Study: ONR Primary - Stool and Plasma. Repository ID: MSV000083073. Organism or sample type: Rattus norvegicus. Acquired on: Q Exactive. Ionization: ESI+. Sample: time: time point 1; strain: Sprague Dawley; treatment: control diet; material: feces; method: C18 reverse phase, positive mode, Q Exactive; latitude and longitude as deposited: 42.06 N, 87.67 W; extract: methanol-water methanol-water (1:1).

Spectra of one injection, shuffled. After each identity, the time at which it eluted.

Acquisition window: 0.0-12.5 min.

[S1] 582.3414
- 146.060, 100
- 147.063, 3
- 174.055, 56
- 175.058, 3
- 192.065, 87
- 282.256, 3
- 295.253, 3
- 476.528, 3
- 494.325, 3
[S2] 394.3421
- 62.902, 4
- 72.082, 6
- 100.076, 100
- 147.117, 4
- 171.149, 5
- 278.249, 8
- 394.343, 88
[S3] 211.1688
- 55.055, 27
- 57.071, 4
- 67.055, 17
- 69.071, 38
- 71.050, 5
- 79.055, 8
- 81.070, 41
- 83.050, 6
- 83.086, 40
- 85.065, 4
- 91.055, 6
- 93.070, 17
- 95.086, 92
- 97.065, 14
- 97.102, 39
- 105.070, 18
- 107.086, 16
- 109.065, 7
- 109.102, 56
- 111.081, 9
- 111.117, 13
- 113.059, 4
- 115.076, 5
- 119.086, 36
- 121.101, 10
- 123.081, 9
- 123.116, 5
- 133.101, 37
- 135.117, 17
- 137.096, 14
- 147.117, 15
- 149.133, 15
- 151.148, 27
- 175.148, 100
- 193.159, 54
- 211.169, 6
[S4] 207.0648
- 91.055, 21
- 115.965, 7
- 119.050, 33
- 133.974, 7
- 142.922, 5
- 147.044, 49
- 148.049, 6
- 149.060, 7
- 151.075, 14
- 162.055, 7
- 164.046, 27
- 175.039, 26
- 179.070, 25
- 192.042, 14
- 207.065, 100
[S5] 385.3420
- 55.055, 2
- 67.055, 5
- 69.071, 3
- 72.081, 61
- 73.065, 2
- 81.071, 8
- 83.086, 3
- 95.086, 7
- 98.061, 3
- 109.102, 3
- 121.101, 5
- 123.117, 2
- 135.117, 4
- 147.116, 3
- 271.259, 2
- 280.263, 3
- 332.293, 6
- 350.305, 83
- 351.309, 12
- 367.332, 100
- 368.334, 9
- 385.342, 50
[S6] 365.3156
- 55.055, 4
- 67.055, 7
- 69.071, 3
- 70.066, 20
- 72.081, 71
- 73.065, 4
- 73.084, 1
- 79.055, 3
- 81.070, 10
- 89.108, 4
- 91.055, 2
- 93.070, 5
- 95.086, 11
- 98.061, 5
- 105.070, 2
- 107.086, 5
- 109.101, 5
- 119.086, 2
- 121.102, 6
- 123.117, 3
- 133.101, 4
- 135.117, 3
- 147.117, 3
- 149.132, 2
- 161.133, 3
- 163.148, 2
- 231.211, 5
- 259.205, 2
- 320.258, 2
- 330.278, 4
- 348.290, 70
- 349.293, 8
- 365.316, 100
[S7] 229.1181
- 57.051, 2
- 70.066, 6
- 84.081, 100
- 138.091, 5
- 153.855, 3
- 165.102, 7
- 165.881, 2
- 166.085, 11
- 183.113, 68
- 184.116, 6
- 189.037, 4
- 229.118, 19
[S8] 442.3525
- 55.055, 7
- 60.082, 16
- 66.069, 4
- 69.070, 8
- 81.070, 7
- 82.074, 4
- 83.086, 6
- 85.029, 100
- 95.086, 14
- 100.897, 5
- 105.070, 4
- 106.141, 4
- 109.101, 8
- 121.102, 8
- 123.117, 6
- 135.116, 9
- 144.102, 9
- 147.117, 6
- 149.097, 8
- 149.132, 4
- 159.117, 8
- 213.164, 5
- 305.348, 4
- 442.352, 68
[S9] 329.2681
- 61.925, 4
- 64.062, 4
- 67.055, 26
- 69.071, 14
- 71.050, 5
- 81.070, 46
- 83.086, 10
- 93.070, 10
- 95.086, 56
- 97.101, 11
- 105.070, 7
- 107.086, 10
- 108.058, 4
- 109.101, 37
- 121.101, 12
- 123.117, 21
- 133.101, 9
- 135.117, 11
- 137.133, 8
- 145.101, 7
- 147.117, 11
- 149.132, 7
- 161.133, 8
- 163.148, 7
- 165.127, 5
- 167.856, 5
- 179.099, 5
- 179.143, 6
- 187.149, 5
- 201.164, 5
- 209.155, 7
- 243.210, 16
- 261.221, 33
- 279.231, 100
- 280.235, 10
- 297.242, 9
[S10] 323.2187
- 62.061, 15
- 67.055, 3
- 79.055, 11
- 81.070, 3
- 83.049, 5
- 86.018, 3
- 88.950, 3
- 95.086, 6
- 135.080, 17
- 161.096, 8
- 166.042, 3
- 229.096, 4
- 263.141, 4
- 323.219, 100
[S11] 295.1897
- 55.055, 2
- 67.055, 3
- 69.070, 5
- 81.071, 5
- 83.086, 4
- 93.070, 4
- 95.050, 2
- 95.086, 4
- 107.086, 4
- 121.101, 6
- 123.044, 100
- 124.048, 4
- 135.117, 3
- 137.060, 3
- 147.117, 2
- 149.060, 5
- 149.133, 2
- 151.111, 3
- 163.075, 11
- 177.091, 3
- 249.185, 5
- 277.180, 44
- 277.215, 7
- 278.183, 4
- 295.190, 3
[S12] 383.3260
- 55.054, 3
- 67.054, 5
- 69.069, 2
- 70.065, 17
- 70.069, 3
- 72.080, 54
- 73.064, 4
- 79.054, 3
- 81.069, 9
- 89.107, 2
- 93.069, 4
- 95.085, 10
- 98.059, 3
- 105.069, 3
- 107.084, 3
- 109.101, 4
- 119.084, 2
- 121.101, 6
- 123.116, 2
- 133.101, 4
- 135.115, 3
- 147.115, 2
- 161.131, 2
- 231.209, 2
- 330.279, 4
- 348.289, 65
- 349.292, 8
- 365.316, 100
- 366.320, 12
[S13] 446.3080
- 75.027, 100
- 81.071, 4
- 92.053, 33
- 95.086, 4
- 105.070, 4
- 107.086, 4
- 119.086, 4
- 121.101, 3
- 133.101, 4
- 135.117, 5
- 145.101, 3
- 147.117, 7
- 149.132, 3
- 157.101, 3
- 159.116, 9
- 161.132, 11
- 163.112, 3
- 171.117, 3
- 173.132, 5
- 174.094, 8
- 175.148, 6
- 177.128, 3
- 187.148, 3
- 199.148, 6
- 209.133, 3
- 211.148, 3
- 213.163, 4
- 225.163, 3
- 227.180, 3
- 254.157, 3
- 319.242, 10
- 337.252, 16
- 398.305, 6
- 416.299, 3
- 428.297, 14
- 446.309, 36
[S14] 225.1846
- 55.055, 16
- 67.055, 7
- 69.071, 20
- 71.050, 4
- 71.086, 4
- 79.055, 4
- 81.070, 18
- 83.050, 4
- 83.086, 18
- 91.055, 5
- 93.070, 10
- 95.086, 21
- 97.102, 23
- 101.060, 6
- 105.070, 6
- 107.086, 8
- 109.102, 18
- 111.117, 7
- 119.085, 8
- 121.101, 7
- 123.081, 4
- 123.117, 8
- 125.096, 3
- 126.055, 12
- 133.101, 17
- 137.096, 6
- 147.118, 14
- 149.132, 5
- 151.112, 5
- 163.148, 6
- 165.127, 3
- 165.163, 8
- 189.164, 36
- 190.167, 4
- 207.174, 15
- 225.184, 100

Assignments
S1 (582.3414): C34H48NO7+; most likely C34H47NO7 as [M+H]+. No structure assigned. Estimated probability 0.95. Retention 5.47 min.
Structure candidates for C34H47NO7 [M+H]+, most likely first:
- CC(CCC(=O)O)C1CCC2C3C(O)CC4CC(OC(=O)CC5C(=O)Nc6ccccc65)CCC4(C)C3CC(O)C12C (in silico), p=0.17
- something else, p=0.83
Fragment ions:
- m/z 192.065 C10H10NO3+
- m/z 174.055 C10H8NO2+
- m/z 146.060 C9H8NO+
S2 (394.3421): C23H44N3O2+; most likely C23H43N3O2 as [M+H]+. No structure assigned. Retention 4.92 min.
Structure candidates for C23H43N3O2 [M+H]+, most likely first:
- CCCCCC=CCC=CCCCC(=O)NCCCCNCCCNC(C)=O (in silico), p=0.15
- something else, p=0.85
Fragment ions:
- m/z 394.343 C23H44N3O2+ precursor
- m/z 278.249 C18H32NO+ loss of C5H12N2O
- m/z 171.149 C9H19N2O+
- m/z 100.076 C5H10NO+
- m/z 72.082 C4H10N+
S3 (211.1688): The ion is C13H23O2+. Retention 5.42 min.
Fragment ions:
- m/z 211.169 C13H23O2+ precursor
- m/z 193.159 C13H21O+ loss of H2O
- m/z 175.148 C13H19+ loss of 2 H2O
- m/z 151.148 C11H19+ loss of C2H4O2
- m/z 149.133 C11H17+ loss of C2H6O2
- m/z 147.117 C11H15+ loss of C2H8O2
- m/z 137.096 C9H13O+ loss of C4H10O
- m/z 135.117 C10H15+ loss of C3H8O2
- m/z 133.101 C10H13+ loss of C3H10O2
- m/z 123.116 C9H15+ loss of C4H8O2
- m/z 123.081 C8H11O+ loss of C5H12O
- m/z 121.101 C9H13+ loss of C4H10O2
- m/z 115.076 C6H11O2+ loss of C7H12
- m/z 113.059 C6H9O2+ loss of C7H14
- m/z 111.117 C8H15+ loss of C5H8O2
- m/z 111.081 C7H11O+ loss of C6H12O
- m/z 109.102 C8H13+ loss of C5H10O2
- m/z 109.065 C7H9O+ loss of C6H14O
- m/z 107.086 C8H11+ loss of C5H12O2
- m/z 105.070 C8H9+ loss of C5H14O2
- m/z 97.102 C7H13+ loss of C6H10O2
- m/z 97.065 C6H9O+ loss of C7H14O
- m/z 95.086 C7H11+ loss of C6H12O2
- m/z 93.070 C7H9+ loss of C6H14O2
- m/z 91.055 C7H7+ loss of C6H16O2
- m/z 85.065 C5H9O+ loss of C8H14O
- m/z 83.086 C6H11+ loss of C7H12O2
- m/z 83.050 C5H7O+ loss of C8H16O
- m/z 81.070 C6H9+ loss of C7H14O2
- m/z 79.055 C6H7+ loss of C7H16O2
- m/z 71.050 C4H7O+ loss of C9H16O
- m/z 69.071 C5H9+ loss of C8H14O2
- m/z 67.055 C5H7+ loss of C8H16O2
- m/z 55.055 C4H7+ loss of C9H16O2
S4 (207.0648): The ion is C11H11O4+. Estimated probability 1.00. Retention 4.82 min.
Fragment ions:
- m/z 207.065 C11H11O4+ precursor
- m/z 192.042 C10H8O4+•
- m/z 179.070 C10H11O3+ loss of CO
- m/z 175.039 C10H7O3+ loss of CH4O
- m/z 164.046 C9H8O3+•
- m/z 151.075 C9H11O2+ loss of C2O2
- m/z 149.060 C9H9O2+ loss of C2H2O2
- m/z 147.044 C9H7O2+ loss of C2H4O2
- m/z 119.050 C8H7O+ loss of C3H4O3
- m/z 91.055 C7H7+ loss of C4H4O4
S5 (385.3420): C22H45N2O3+; most likely C22H44N2O3 as [M+H]+. No structure assigned. Retention 4.87 min.
Fragment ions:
- m/z 385.342 C22H45N2O3+ precursor
- m/z 367.332 C22H43N2O2+ loss of H2O
- m/z 350.305 C22H40NO2+ loss of H2O + NH3
- m/z 121.101 C9H13+
- m/z 95.086 C7H11+
- m/z 81.071 C6H9+
- m/z 72.081 C4H10N+
- m/z 67.055 C5H7+
S6 (365.3156): The ion is C22H41N2O2+. Estimated probability 0.99. Retention 4.62 min.
Fragment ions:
- m/z 365.316 C22H41N2O2+ precursor
- m/z 348.290 C22H38NO2+ loss of NH3
- m/z 330.278 C22H36NO+ loss of H2O + NH3
- m/z 231.211 C17H27+ loss of C5H14N2O2
- m/z 161.133 C12H17+
- m/z 147.117 C11H15+
- m/z 135.117 C10H15+
- m/z 133.101 C10H13+
- m/z 121.102 C9H13+
- m/z 109.101 C8H13+
- m/z 107.086 C8H11+
- m/z 98.061 C5H8NO+
- m/z 95.086 C7H11+
- m/z 93.070 C7H9+
- m/z 89.108 C4H13N2+
- m/z 81.070 C6H9+
- m/z 73.065 C4H9O+
- m/z 72.081 C4H10N+
- m/z 70.066 C4H8N+
- m/z 67.055 C5H7+
- m/z 55.055 C4H7+
S7 (229.1181): C10H17N2O4+; most likely C10H16N2O4 as [M+H]+. No structure assigned. Likely class: Carboxylic acids and derivatives. Retention 4.87 min.
Structure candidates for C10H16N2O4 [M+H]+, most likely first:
- 2-amino-6-{[(prop-2-yn-1-yloxy)carbonyl]amino}hexanoic acid, C#CCOC(=O)NCCCCC(N)C(=O)O, p=0.13
- 2-amino-6-(2,5-dioxopyrrolidin-1-yl)hexanoic acid, NC(CCCCN1C(=O)CCC1=O)C(=O)O, p=0.06
- something else, p=0.81
Fragment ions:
- m/z 229.118 C10H17N2O4+ precursor
- m/z 183.113 C9H15N2O2+ loss of CH2O2
- m/z 165.102 C9H13N2O+ loss of CH2O2 + H2O
- m/z 138.091 C8H12NO+ loss of C2H5NO3
- m/z 84.081 C5H10N+ loss of C5H7NO4
- m/z 70.066 C4H8N+ loss of C6H9NO4
S8 (442.3525): Fragments are those of a acylcarnitine. Mass fits CAR 18:1;O, C25H47NO5, as [M+H]+. Retention 5.33 min.
Fragment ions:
- m/z 442.352 C25H48NO5+ precursor
- m/z 213.164 C16H21+
- m/z 159.117 C12H15+
- m/z 149.097 C10H13O+
- m/z 147.117 C11H15+
- m/z 144.102 C7H14NO2+
- m/z 135.116 C10H15+
- m/z 123.117 C9H15+
- m/z 121.102 C9H13+
- m/z 109.101 C8H13+
- m/z 105.070 C8H9+
- m/z 95.086 C7H11+
- m/z 85.029 C4H5O2+
- m/z 83.086 C6H11+
- m/z 81.070 C6H9+
- m/z 69.070 C5H9+
- m/z 60.082 C3H10N+
- m/z 55.055 C4H7+
S9 (329.2681): C19H37O4+; most likely C19H36O4 as [M+H]+. No structure assigned. Retention 5.07 min.
Fragment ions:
- m/z 297.242 C18H33O3+ loss of CH4O
- m/z 279.231 C18H31O2+ loss of CH6O2
- m/z 261.221 C18H29O+ loss of CH8O3
- m/z 243.210 C18H27+ loss of CH10O4
- m/z 179.143 C12H19O+ loss of C7H18O3
- m/z 165.127 C11H17O+ loss of C8H20O3
- m/z 163.148 C12H19+ loss of C7H18O4
- m/z 161.133 C12H17+ loss of C7H20O4
- m/z 149.132 C11H17+ loss of C8H20O4
- m/z 147.117 C11H15+ loss of C8H22O4
- m/z 145.101 C11H13+ loss of C8H24O4
- m/z 137.133 C10H17+ loss of C9H20O4
- m/z 135.117 C10H15+ loss of C9H22O4
- m/z 133.101 C10H13+ loss of C9H24O4
- m/z 123.117 C9H15+
- m/z 121.101 C9H13+
- m/z 109.101 C8H13+
- m/z 107.086 C8H11+
- m/z 105.070 C8H9+
- m/z 97.101 C7H13+
- m/z 95.086 C7H11+
- m/z 93.070 C7H9+
- m/z 83.086 C6H11+
- m/z 81.070 C6H9+
- m/z 71.050 C4H7O+
- m/z 69.071 C5H9+
- m/z 67.055 C5H7+
S10 (323.2187): C17H32NaO4+; most likely C17H32O4 as [M+Na]+. No structure assigned. Likely class: Fatty Acyls. This ion alone may not settle the call. Retention 5.53 min.
Fragment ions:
- m/z 323.219 C17H32NaO4+ precursor
- m/z 161.096 C11H13O+ loss of C6H19NaO3
- m/z 135.080 C9H11O+ loss of C8H21NaO3
- m/z 95.086 C7H11+
- m/z 83.049 C5H7O+
- m/z 81.070 C6H9+
- m/z 79.055 C6H7+
- m/z 67.055 C5H7+
S11 (295.1897): C17H27O4+; most likely C17H26O4 as [M+H]+. No structure assigned. Retention 5.09 min.
Structure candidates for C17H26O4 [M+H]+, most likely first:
- O=C(O)CCCCCCCCCCc1cc(O)cc(O)c1 (in silico), p=0.20
- 11-(3,4-dihydroxyphenyl)undecanoic acid, O=C(O)CCCCCCCCCCc1ccc(O)c(O)c1, p=0.04
- something else, p=0.76
Fragment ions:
- m/z 295.190 C17H27O4+ precursor
- m/z 277.180 C17H25O3+ loss of H2O
- m/z 249.185 C16H25O2+ loss of CH2O2
- m/z 163.075 C10H11O2+ loss of C7H16O2
- m/z 149.060 C9H9O2+ loss of C8H18O2
- m/z 123.044 C7H7O2+ loss of C10H20O2
- m/z 121.101 C9H13+ loss of C8H14O4
- m/z 95.086 C7H11+
- m/z 81.071 C6H9+
- m/z 69.070 C5H9+
S12 (383.3260): C22H43N2O3+; most likely C22H42N2O3 as [M+H]+. No structure assigned. Estimated probability 0.97. Retention 4.62 min.
Fragment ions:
- m/z 365.316 C22H41N2O2+ loss of H2O
- m/z 348.289 C22H38NO2+ loss of H2O + NH3
- m/z 133.101 C10H13+
- m/z 121.101 C9H13+
- m/z 109.101 C8H13+
- m/z 93.069 C7H9+
- m/z 81.069 C6H9+
- m/z 72.080 C4H10N+
- m/z 70.065 C4H8N+
- m/z 67.054 C5H7+
S13 (446.3080): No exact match. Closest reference: Met-bMCA, CSCCC(NC(=O)CCC(C)C1CCC2C3C(O)C(O)C4CC(O)CCC4(C)C3CCC12C)C(=O)O ([M+H-2H2O]+ 504.3142), shifted by -58.0055 (-C2H2O2). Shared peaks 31, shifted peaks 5. That gives C27H44NO2S+. The scaffold is a hypothesis. Retention 4.77 min.
Fragment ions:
- m/z 446.309 C27H44NO2S+ precursor
- m/z 428.297 C27H42NOS+ loss of H2O
- m/z 398.305 C26H40NO2+ loss of CH4S
- m/z 337.252 C24H33O+ loss of C3H11NOS
- m/z 319.242 C24H31+ loss of C3H13NO2S
- m/z 227.180 C17H23+
- m/z 225.163 C17H21+
- m/z 213.163 C16H21+
- m/z 211.148 C16H19+
- m/z 209.133 C16H17+
- m/z 199.148 C15H19+
- m/z 177.128 C12H17O+
- m/z 175.148 C13H19+
- m/z 174.094 C8H16NOS+
- m/z 173.132 C13H17+
- m/z 171.117 C13H15+
- m/z 163.112 C11H15O+
- m/z 161.132 C12H17+
- m/z 159.116 C12H15+
- m/z 157.101 C12H13+
- m/z 147.117 C11H15+
- m/z 145.101 C11H13+
- m/z 135.117 C10H15+
- m/z 133.101 C10H13+
- m/z 121.101 C9H13+
- m/z 119.086 C9H11+
- m/z 107.086 C8H11+
- m/z 105.070 C8H9+
- m/z 95.086 C7H11+
- m/z 92.053 C3H10NS+
- m/z 81.071 C6H9+
- m/z 75.027 C3H7S+
S14 (225.1846): The ion is C14H25O2+. Retention 5.43 min.
Fragment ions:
- m/z 225.184 C14H25O2+ precursor
- m/z 207.174 C14H23O+ loss of H2O
- m/z 189.164 C14H21+ loss of 2 H2O
- m/z 165.163 C12H21+ loss of C2H4O2
- m/z 165.127 C11H17O+ loss of C3H8O
- m/z 163.148 C12H19+ loss of C2H6O2
- m/z 151.112 C10H15O+ loss of C4H10O
- m/z 149.132 C11H17+ loss of C3H8O2
- m/z 147.118 C11H15+ loss of C3H10O2
- m/z 137.096 C9H13O+ loss of C5H12O
- m/z 125.096 C8H13O+ loss of C6H12O
- m/z 123.117 C9H15+ loss of C5H10O2
- m/z 123.081 C8H11O+ loss of C6H14O
- m/z 121.101 C9H13+ loss of C5H12O2
- m/z 119.085 C9H11+ loss of C5H14O2
- m/z 111.117 C8H15+ loss of C6H10O2
- m/z 109.102 C8H13+ loss of C6H12O2
- m/z 107.086 C8H11+ loss of C6H14O2
- m/z 105.070 C8H9+ loss of C6H16O2
- m/z 101.060 C5H9O2+ loss of C9H16
- m/z 97.102 C7H13+ loss of C7H12O2
- m/z 95.086 C7H11+ loss of C7H14O2
- m/z 93.070 C7H9+ loss of C7H16O2
- m/z 91.055 C7H7+ loss of C7H18O2
- m/z 83.086 C6H11+ loss of C8H14O2
- m/z 83.050 C5H7O+ loss of C9H18O
- m/z 81.070 C6H9+ loss of C8H16O2
- m/z 79.055 C6H7+ loss of C8H18O2
- m/z 71.086 C5H11+ loss of C9H14O2
- m/z 71.050 C4H7O+ loss of C10H18O
- m/z 69.071 C5H9+ loss of C9H16O2
- m/z 67.055 C5H7+ loss of C9H18O2
- m/z 55.055 C4H7+ loss of C10H18O2
